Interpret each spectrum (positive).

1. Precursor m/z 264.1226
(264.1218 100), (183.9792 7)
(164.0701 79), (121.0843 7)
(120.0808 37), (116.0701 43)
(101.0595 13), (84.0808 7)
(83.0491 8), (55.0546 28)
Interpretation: The ion is C14H18NO4+. Confidence 0.95. It comes off at 127 s.
Peaks: m/z 55.0546 C4H7+ | m/z 83.0491 C5H7O+ | m/z 84.0808 C5H10N+ | m/z 101.0595 C5H9O2+ | m/z 116.0701 C5H10NO2+ | m/z 120.0808 C8H10N+ | m/z 164.0701 C9H10NO2+ | m/z 264.1218 C14H18NO4+ (precursor)

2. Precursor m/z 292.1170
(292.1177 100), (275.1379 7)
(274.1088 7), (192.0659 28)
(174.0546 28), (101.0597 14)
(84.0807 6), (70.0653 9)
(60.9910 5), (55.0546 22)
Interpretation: Ion C15H18NO5+, likely [M+H]+ of C15H17NO5; structure open. Confidence 0.77. It comes off at 130 s.
Peaks: m/z 55.0546 C4H7+ | m/z 60.9910 CHO3+ | m/z 70.0653 C4H8N+ | m/z 84.0807 C5H10N+ | m/z 101.0597 C5H9O2+ | m/z 174.0546 C10H8NO2+ | m/z 192.0659 C10H10NO3+ | m/z 292.1177 C15H18NO5+ (precursor)

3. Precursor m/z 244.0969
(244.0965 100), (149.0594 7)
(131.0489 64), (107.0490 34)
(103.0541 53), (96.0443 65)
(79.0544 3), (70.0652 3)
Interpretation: The ion is C14H14NO3+. Likely class: Phenylpropanoic acids. Confidence 0.94. It comes off at 132 s.
Peaks: m/z 70.0652 C4H8N+ | m/z 79.0544 C6H7+ | m/z 96.0443 C5H6NO+ | m/z 103.0541 C8H7+ | m/z 107.0490 C7H7O+ | m/z 131.0489 C9H7O+ | m/z 149.0594 C9H9O2+ (C5H5NO lost) | m/z 244.0965 C14H14NO3+ (precursor)
Candidates for C14H14NO3 [M]+, with the chance of each: 2-(3-hydroxypyridin-1-ium-1-yl)-3-phenylpropanoate, O=C(O)C(Cc1ccccc1)[n+]1cccc(O)c1, p=0.30 | not listed, p=0.70

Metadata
Sample origin: Rattus
Acquired on: Q Exactive
Preparation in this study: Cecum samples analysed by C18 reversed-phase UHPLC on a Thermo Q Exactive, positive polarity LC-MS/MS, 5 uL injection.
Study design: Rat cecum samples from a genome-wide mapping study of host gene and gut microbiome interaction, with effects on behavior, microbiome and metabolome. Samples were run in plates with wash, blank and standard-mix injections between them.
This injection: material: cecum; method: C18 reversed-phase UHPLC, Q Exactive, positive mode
Title: SEED - Rat Cecum
